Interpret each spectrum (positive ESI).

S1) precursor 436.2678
57.0708 1 C4H9+
81.0706 2 C6H9+
106.8726 1
123.0816 2 C8H11O+
139.0392 2 C7H7O3+
142.0466 2
149.0240 17 C8H5O3+
167.0338 2 C8H7O4+
196.7837 1
276.0172 2
290.3003 2
317.2082 2
335.2204 2 C18H32NaO4+ (loss of C4H7NO2)
351.2157 6 C18H32NaO5+ (loss of C4H7NO)
374.2689 6 C21H37NNaO3+ (loss of CH2O3)
418.2583 8 C22H37NNaO5+ (loss of H2O)
419.2617 2
436.2681 100 C22H39NNaO6+ precursor
Interpretation: Likely formula C22H39NO6 ([M+Na]+, ion C22H39NNaO6+). Confidence 0.95. RT 16.8 min.

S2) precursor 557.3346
86.0972 21 C5H12N+
129.0705 8 C10H9+
137.0601 9 C8H9O2+
157.0652 100 C11H9O+
157.1340 8 C8H17N2O+
158.0686 13
185.1289 6 C9H17N2O2+
228.1389 7 C15H18NO+
256.1338 29 C16H18NO2+
257.1373 6
302.2084 4 C14H28N3O4+
327.1711 21
328.1741 5
412.2611 5 C24H34N3O3+ (loss of C6H11NO3)
440.2557 12 C25H34N3O4+ (loss of C5H11NO2)
441.2582 4
Interpretation: Likely formula C30H44N4O6 ([M+H]+, ion C30H45N4O6+). Confidence 0.95. RT 16.2 min.
Possible structures for C30H44N4O6 [M+H]+ (probability): 30% Turnagainolide B, CCC(C)C1NC(=O)C(C)NC(=O)C(C(C)C)NC(=O)CC(C=Cc2ccccc2)OC(=O)C(C(C)C)NC1=O; 8% CCC(C)C(NC(=O)C(C)NC(=O)C(NC(=O)C=CC=Cc1ccccc1)C(C)C)C(=O)NC(C(=O)O)C(C)C (in silico); 62% none of these

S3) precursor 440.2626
57.0344 1 C3H5O+
59.0501 18 C3H7O+
84.0817 1 C5H10N+
97.0654 1 C6H9O+
115.0760 7 C6H11O2+
117.0917 5 C6H13O2+
128.0324 3 C3H7NNaO3+
175.1339 2 C9H19O3+
231.1594 1 C12H23O4+
335.2200 17
336.2225 3
353.2300 5
378.2636 9 C20H37NNaO4+ (loss of CH2O3)
379.2674 2
422.2533 10 C21H37NNaO6+ (loss of H2O)
423.2574 3
440.2638 100 C21H39NNaO7+ precursor
Interpretation: Likely formula C21H39NO7 ([M+Na]+, ion C21H39NNaO7+). Confidence 0.99. RT 15.9 min.

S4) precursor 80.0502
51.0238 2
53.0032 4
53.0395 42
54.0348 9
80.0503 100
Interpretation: No confident match or formula. RT 16.2 min.

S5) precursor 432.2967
56.0504 14 C3H6N+
67.0550 4 C5H7+
74.0609 46 C3H8NO+
81.0705 4 C6H9+
89.0602 5
95.0864 8 C7H11+
102.0557 42 C4H8NO2+
120.0661 100 C4H10NO3+
165.1280 4
277.2174 9
284.1867 4
304.1748 7
378.2652 9 C22H36NO4+ (loss of 3 H2O)
396.2760 29 C22H38NO5+ (loss of 2 H2O)
397.2802 6
414.2867 16 C22H40NO6+ (loss of H2O)
415.2894 4
432.2948 17 C22H42NO7+ precursor
Interpretation: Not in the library, but it fragments like 3-hydroxyhexadecanoyl homoserine (CCCCCCCCCCCCCC(O)CC(=O)NC(CCO)C(=O)O) offset by +58.0055 = +C2H2O2. That gives C22H41NO7 ([M+H]+). Treat the relationship as a lead only. RT 16.8 min.

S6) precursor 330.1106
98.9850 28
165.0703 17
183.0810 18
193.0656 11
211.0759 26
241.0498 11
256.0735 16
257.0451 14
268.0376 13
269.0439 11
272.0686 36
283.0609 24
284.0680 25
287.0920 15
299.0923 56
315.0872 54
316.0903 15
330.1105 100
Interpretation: Not annotated. RT 16.7 min.

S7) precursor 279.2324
67.0551 52 C5H7+
69.0707 21 C5H9+
71.0501 7 C4H7O+
79.0551 15 C6H7+
81.0707 76 C6H9+ (loss of C12H22O2)
83.0863 12 C6H11+ (loss of C12H20O2)
93.0706 23 C7H9+ (loss of C11H22O2)
95.0863 68 C7H11+ (loss of C11H20O2)
97.1019 8 C7H13+ (loss of C11H18O2)
107.0862 18 C8H11+ (loss of C10H20O2)
109.1019 36 C8H13+ (loss of C10H18O2)
121.1019 17 C9H13+ (loss of C9H18O2)
123.1175 16 C9H15+ (loss of C9H16O2)
133.1019 8 C10H13+ (loss of C8H18O2)
135.1174 16 C10H15+ (loss of C8H16O2)
149.0239 28
261.2222 20 C18H29O+ (loss of H2O)
279.2327 100 C18H31O2+ precursor
Interpretation: The ion is C18H31O2+. Class: Fatty Acyls. Confidence 1.00. RT 15.9 min.

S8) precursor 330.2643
67.0551 53 C5H7+
69.0707 21 C5H9+
74.0608 26
81.0707 41 C6H9+
83.0863 19 C6H11+
93.0706 24 C7H9+
95.0862 22 C7H11+
97.1020 21 C7H13+
98.9849 51
107.0861 18 C8H11+
109.1018 66 C8H13+
125.0967 16 C8H13O+
155.1070 20 C9H15O2+ (loss of C9H21NO2)
173.1178 100 C9H17O3+ (loss of C9H19NO)
189.1127 18 C9H17O4+ (loss of C9H19N)
277.2170 57 C18H29O2+ (loss of 2 H2O + NH3)
295.2274 56 C18H31O3+ (loss of H2O + NH3)
330.2654 26 C18H36NO4+ precursor
Interpretation: The ion is C18H36NO4+. Confidence 1.00. RT 16.1 min.

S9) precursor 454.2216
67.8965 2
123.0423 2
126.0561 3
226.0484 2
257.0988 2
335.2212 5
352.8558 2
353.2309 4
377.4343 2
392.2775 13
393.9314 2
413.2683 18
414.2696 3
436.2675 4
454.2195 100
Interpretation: No annotation. RT 16.6 min.

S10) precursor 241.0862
81.0343 5 C5H5O+ (loss of C10H8O2)
153.0706 6 C12H9+ (loss of C3H4O3)
165.0706 5 C13H9+ (loss of C2H4O3)
170.0731 9
181.0650 14 C13H9O+ (loss of C2H4O2)
182.0732 14 C13H10O+•
183.0808 10 C13H11O+ (loss of C2H2O2)
185.0966 6 C13H13O+ (loss of C2O2)
198.0681 15 C13H10O2+•
199.0746 7
213.0916 100 C14H13O2+ (loss of CO)
214.0950 20
226.0627 5
227.0709 62 C14H11O3+ (loss of CH2)
241.0864 64 C15H13O3+ precursor
Interpretation: The ion is C15H13O3+. Confidence 1.00. RT 16.1 min.

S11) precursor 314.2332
60.0454 36 C2H6NO+
67.0551 6 C5H7+
69.0707 10 C5H9+
81.0706 8 C6H9+
88.0400 14 C3H6NO2+
95.0863 9 C7H11+
100.1127 5 C6H14N+
106.0506 100 C3H8NO3+
109.1018 7 C8H13+
121.1018 5 C9H13+ (loss of C8H19NO4)
177.0550 6
296.2246 4 C17H30NO3+ (loss of H2O)
314.2332 20 C17H32NO4+ precursor
Interpretation: The ion is C17H32NO4+. Confidence 0.99. RT 16.6 min.

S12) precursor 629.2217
137.0602 100 C8H9O2+
138.0639 8
159.0424 12 C8H8NaO2+
247.0582 46 C11H12NaO5+
629.2233 92 C30H38NaO13+ precursor
Interpretation: Likely formula C30H38O13 ([M+Na]+, ion C30H38NaO13+). Confidence 0.98. RT 16.9 min.

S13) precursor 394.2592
56.0503 19 C3H6N+
67.0551 8 C5H7+
74.0609 72 C3H8NO+
79.0548 18 C6H7+
81.0706 7 C6H9+
91.0550 8 C7H7+
93.0704 15 C7H9+
102.0557 49 C4H8NO2+
105.0705 17 C8H9+
107.0862 29 C8H11+
120.0661 100 C4H10NO3+
131.0863 8 C10H11+
226.1448 19
272.1493 16
275.2009 27
353.2307 31
376.2496 47 C22H34NO4+ (loss of H2O)
394.2642 56 C22H36NO5+ precursor
Interpretation: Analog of FA 18:3 amide of threonine; mass difference +13.9793, +O -H2. So [M+H]+ of C22H35NO5. The formula is firmer than the structure. RT 16.1 min.

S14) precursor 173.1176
55.0552 5 C4H7+ (loss of C5H10O3)
59.0501 6 C3H7O+ (loss of C6H10O2)
67.0551 100 C5H7+ (loss of C4H10O3)
68.0585 9
81.0707 12 C6H9+ (loss of C3H8O3)
83.0863 11 C6H11+ (loss of C3H6O3)
85.0655 5 C5H9O+ (loss of C4H8O2)
95.0863 4 C7H11+ (loss of C2H6O3)
109.1019 96 C8H13+ (loss of CH2O2 + H2O)
110.1052 16
119.0863 5 C9H11+ (loss of 3 H2O)
173.1181 12 C9H17O3+ precursor
Interpretation: Likely formula C9H16O3 ([M+H]+, ion C9H17O3+). Confidence 0.96. RT 16.2 min.
Possible structures for C9H16O3 [M+H]+ (probability): 14% FA 9:1+1O, O=CCCCCCCCC(=O)O; 86% none of these

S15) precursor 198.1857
72.0452 8 C3H6NO+ (loss of C9H18)
74.0973 100 C4H12N+ (loss of C8H12O)
83.0863 9 C6H11+ (loss of C6H13NO)
100.0764 31 C5H10NO+ (loss of C7H14)
109.0767 5
121.0766 7
135.0921 6
163.0871 10
170.0844 4
181.0978 8
198.1859 98 C12H24NO+ precursor
Interpretation: The ion is C12H24NO+. Confidence 0.94. RT 16.9 min.

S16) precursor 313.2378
67.0551 55 C5H7+
69.0708 36 C5H9+
79.0550 20 C6H7+
81.0707 52 C6H9+
83.0863 19 C6H11+
93.0706 45 C7H9+
95.0863 63 C7H11+
97.1020 20 C7H13+
107.0863 25 C8H11+
109.1019 46 C8H13+
121.1018 33 C9H13+ (loss of C9H20O4)
139.1122 27 C9H15O+ (loss of C9H18O3)
173.1181 26
277.2171 98 C18H29O2+ (loss of 2 H2O)
278.2206 26
295.2277 100 C18H31O3+ (loss of H2O)
296.2311 30
313.2388 24 C18H33O4+ precursor
Interpretation: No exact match. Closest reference: FA 18:2;O3 ([M+H-H2O]+ 311.2217), shifted by +2.0157 (+H2). Ion formula C18H33O4+. Probably two more hydrogens (a reduced form); the site is not known. The link is tentative. RT 16.2 min.

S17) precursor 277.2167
67.0551 18 C5H7+
69.0708 14 C5H9+
79.0550 23 C6H7+ (loss of C12H22O2)
81.0707 29 C6H9+ (loss of C12H20O2)
91.0549 9 C7H7+ (loss of C11H22O2)
93.0706 41 C7H9+ (loss of C11H20O2)
95.0863 24 C7H11+ (loss of C11H18O2)
105.0707 11 C8H9+ (loss of C10H20O2)
107.0862 31 C8H11+ (loss of C10H18O2)
109.1018 12 C8H13+ (loss of C10H16O2)
119.0862 10 C9H11+ (loss of C9H18O2)
121.1018 30 C9H13+ (loss of C9H16O2)
133.1018 10 C10H13+ (loss of C8H16O2)
135.1173 27 C10H15+ (loss of C8H14O2)
147.1172 9 C11H15+ (loss of C7H14O2)
149.1331 13 C11H17+ (loss of C7H12O2)
259.2065 10 C18H27O+ (loss of H2O)
277.2170 100 C18H29O2+ precursor
Interpretation: The ion is C18H29O2+. Confidence 1.00. RT 16.0 min.

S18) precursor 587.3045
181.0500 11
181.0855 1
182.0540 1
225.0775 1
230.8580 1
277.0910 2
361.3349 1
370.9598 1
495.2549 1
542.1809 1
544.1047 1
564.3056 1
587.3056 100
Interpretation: Unassigned. RT 16.1 min.

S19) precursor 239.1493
67.0548 10 C5H7+ (loss of C5H16O6)
69.0705 9 C5H9+ (loss of C5H14O6)
81.0341 14 C5H5O+ (loss of C5H18O5)
81.0708 18 C6H9+ (loss of C4H14O6)
87.0448 5 C4H7O2+ (loss of C6H16O4)
89.0604 100 C4H9O2+ (loss of C6H14O4)
93.0704 5 C7H9+ (loss of C3H14O6)
95.0862 18 C7H11+ (loss of C3H12O6)
97.0653 12 C6H9O+ (loss of C4H14O5)
107.0863 5 C8H11+ (loss of C2H12O6)
109.1016 12 C8H13+ (loss of C2H10O6)
111.0808 5 C7H11O+ (loss of C3H12O5)
126.0554 5
133.0862 37 C6H13O3+ (loss of C4H10O3)
133.1012 5
137.0966 5 C9H13O+ (loss of CH10O5)
221.0933 5
221.1543 15
Interpretation: Likely formula C10H22O6 ([M+H]+, ion C10H23O6+). Confidence 0.99. RT 16.3 min.
Possible structures for C10H22O6 [M+H]+ (probability): 7% pentaethylene glycol, OCCOCCOCCOCCOCCO; 5% 2-[1-[1-[1-(2-hydroxyethoxy)ethoxy]ethoxy]ethoxy]ethanol, CC(OCCO)OC(C)OC(C)OCCO; 88% none of these

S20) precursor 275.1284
79.0550 4 C6H7+ (loss of C10H12O4)
91.0550 18 C7H7+ (loss of C9H12O4)
93.0706 7 C7H9+ (loss of C9H10O4)
105.0705 8
119.0497 10 C8H7O+ (loss of C8H12O3)
119.0861 6
123.0813 5 C8H11O+ (loss of C8H8O3)
133.1019 7
137.0602 100 C8H9O2+ (loss of C8H10O2)
138.0636 16
139.0758 5 C8H11O2+ (loss of C8H8O2)
147.1175 4
151.0759 96 C9H11O2+ (loss of C7H8O2)
152.0791 12
275.1302 34 C16H19O4+ precursor
Interpretation: C16H18O4, [M+H]+: COc1cc(O)cc(CCc2ccc(O)c(OC)c2)c1 or an isomer (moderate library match). RT 16.6 min.

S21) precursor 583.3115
55.9994 2
137.0598 5 C8H9O2+
181.0508 5 C9H9O4+
193.9754 4
215.1832 3
236.2723 3
253.1163 22
296.1268 4 C16H19NNaO3+
352.1851 15 C15H27N3NaO5+
367.1608 5 C14H24N4NaO6+
385.1756 30 C19H26N2NaO5+ (loss of C10H18N2O2)
387.1440 5 C19H24NaO7+ (loss of C10H20N4)
423.5110 3
484.2457 26
485.2444 13
567.4254 4
583.3139 100 C29H44N4NaO7+ precursor
Interpretation: Likely formula C29H44N4O7 ([M+Na]+, ion C29H44N4NaO7+). Confidence 0.92. RT 16.3 min.

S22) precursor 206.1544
57.0708 25 C4H9+ (loss of C9H11NO)
81.0342 10 C5H5O+ (loss of C8H15N)
81.0706 7 C6H9+ (loss of C7H11NO)
88.0224 14
91.0549 8 C7H7+ (loss of C6H13NO)
95.0862 8 C7H11+ (loss of C6H9NO)
105.0706 100 C8H9+ (loss of C5H11NO)
106.0737 13
116.0534 34
119.0497 8 C8H7O+ (loss of C5H13N)
122.0970 52 C8H12N+ (loss of C5H8O)
147.0452 7
151.0757 7
164.0473 10
179.0708 10
188.0710 7
189.1034 9
206.1545 33 C13H20NO+ precursor
Interpretation: Likely formula C13H19NO ([M+H]+, ion C13H20NO+). Confidence 0.99. RT 17.0 min.

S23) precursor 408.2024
105.0706 54 C8H9+
137.0601 4 C8H9O2+
151.0758 24 C9H11O2+
166.0868 64 C9H12NO2+
167.0908 5
229.1230 100 C15H17O2+ (loss of C6H13NO5)
230.1265 16
Interpretation: The ion is C21H30NO7+. Confidence 0.99. RT 15.9 min.

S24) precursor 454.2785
88.0007 1
89.0520 1
134.0420 2
234.2471 2
317.2094 3
318.3078 2
326.3724 2
335.2201 9 C18H32NaO4+ (loss of C4H9NO3)
353.2328 6 C18H34NaO5+ (loss of C4H7NO2)
374.2672 7
392.2798 18 C21H39NNaO4+ (loss of CH2O3)
393.2825 6
410.2498 2
413.2679 13
418.2599 2
436.2682 26 C22H39NNaO6+ (loss of H2O)
437.2681 3
454.2783 100 C22H41NNaO7+ precursor
Interpretation: Likely formula C22H41NO7 ([M+Na]+, ion C22H41NNaO7+). Confidence 0.95. RT 16.8 min.

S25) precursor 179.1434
67.0551 51 C5H7+ (loss of C7H12O)
79.0551 36 C6H7+ (loss of C6H12O)
81.0707 81 C6H9+ (loss of C6H10O)
84.0451 27
85.0292 27
91.0551 44 C7H7+ (loss of C5H12O)
93.0706 51 C7H9+ (loss of C5H10O)
95.0862 90 C7H11+ (loss of C5H8O)
105.0707 49 C8H9+ (loss of C4H10O)
119.0861 53 C9H11+ (loss of C3H8O)
133.1016 28 C10H13+ (loss of C2H6O)
134.0607 22
135.1175 34 C10H15+ (loss of C2H4O)
152.0712 34
161.1329 84 C12H17+ (loss of H2O)
162.0764 37
162.0917 24
179.1433 100 C12H19O+ precursor
Interpretation: The ion is C12H19O+. Confidence 1.00. RT 16.1 min.
Possible structures for C12H18O [M+H]+ (probability): 14% 7-Methyl-octahydro-1,4-methano-naphthalen-6-one, CC1CC2C3CCC(C3)C2CC1=O; 5% Bicyclo[4.3.0]nonan-2-one, 8-isopropylidene-, CC(C)=C1CC2CCCC(=O)C2C1; 4% 11-methyl-7-oxatetracyclo[6.3.1.01,6.04,11]dodecane, CC12CCC3CC14CCC2CC4O3; 4% 2-(cyclohexen-1-yl)cyclohexan-1-one, O=C1CCCCC1C1=CCCCC1; 73% none of these

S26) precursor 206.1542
57.0708 19 C4H9+ (loss of C9H11NO)
85.0656 5 C5H9O+ (loss of C8H11N)
105.0705 100 C8H9+ (loss of C5H11NO)
106.0739 12
122.0970 52 C8H12N+ (loss of C5H8O)
123.1005 6
206.1546 28 C13H20NO+ precursor
Interpretation: Likely formula C13H19NO ([M+H]+, ion C13H20NO+). Confidence 0.98. RT 16.3 min.
Possible structures for C13H19NO [M+H]+ (probability): 19% N-(2-phenylethyl)pentanamide, CCCCC(=O)NCCc1ccccc1; 19% 3-methyl-n-(2-phenylethyl)butanamide, CC(C)CC(=O)NCCc1ccccc1; 3% 2-Methylbutyric acid 2-phenylethylamide, CCC(C)C(=O)NCCc1ccccc1; 59% none of these

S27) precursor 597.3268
112.0375 10 C3H7NNaO2+
237.0856 2 C9H14N2NaO4+
268.1316 3
296.1267 5
339.1689 2
367.1639 38
368.1669 7
385.1744 14
386.1769 3
434.2437 3 C24H33N3NaO3+ (loss of C6H13NO4)
452.2524 4 C21H37N2NaO7+•
480.2483 31 C25H35N3NaO5+ (loss of C5H11NO2)
481.2520 10
498.2592 10 C25H37N3NaO6+ (loss of C5H9NO)
499.2613 4
579.3172 9 C30H44N4NaO6+ (loss of H2O)
580.3200 4
597.3281 100 C30H46N4NaO7+ precursor
Interpretation: Likely formula C30H46N4O7 ([M+Na]+, ion C30H46N4NaO7+). Confidence 0.97. RT 16.2 min.

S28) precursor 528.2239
107.0498 100 C7H7O+
108.0532 6
197.0964 5 C14H13O+
225.0912 6 C15H13O2+
243.1022 77 C15H15O3+
244.1058 12
255.1025 25 C16H15O3+
349.1445 36 C22H21O4+ (loss of C6H13NO5)
350.1475 9
Interpretation: Likely formula C28H30O9 ([M+NH4]+, ion C28H34NO9+). Confidence 0.99. RT 16.1 min.

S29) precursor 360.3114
60.0454 77 C2H6NO+
67.0550 14 C5H7+
69.0709 15 C5H9+
70.0658 9 C4H8N+
81.0707 21 C6H9+
93.0707 12 C7H9+
95.0864 18 C7H11+
106.0506 37 C3H8NO3+
264.2335 9 C17H30NO+ (loss of C3H12O3)
280.2641 9 C18H34NO+ (loss of C2H8O3)
282.2427 10
306.2789 19
324.2903 26
342.2635 38
342.3013 100 C20H40NO3+ (loss of H2O)
343.2668 9
343.3044 22
360.3114 38 C20H42NO4+ precursor
Interpretation: Likely formula C20H41NO4 ([M+H]+, ion C20H42NO4+). Confidence 0.93. RT 16.1 min.

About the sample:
Source: Cyrtopodium glutiniferum
Acquired on: Q Exactive Plus
Preparation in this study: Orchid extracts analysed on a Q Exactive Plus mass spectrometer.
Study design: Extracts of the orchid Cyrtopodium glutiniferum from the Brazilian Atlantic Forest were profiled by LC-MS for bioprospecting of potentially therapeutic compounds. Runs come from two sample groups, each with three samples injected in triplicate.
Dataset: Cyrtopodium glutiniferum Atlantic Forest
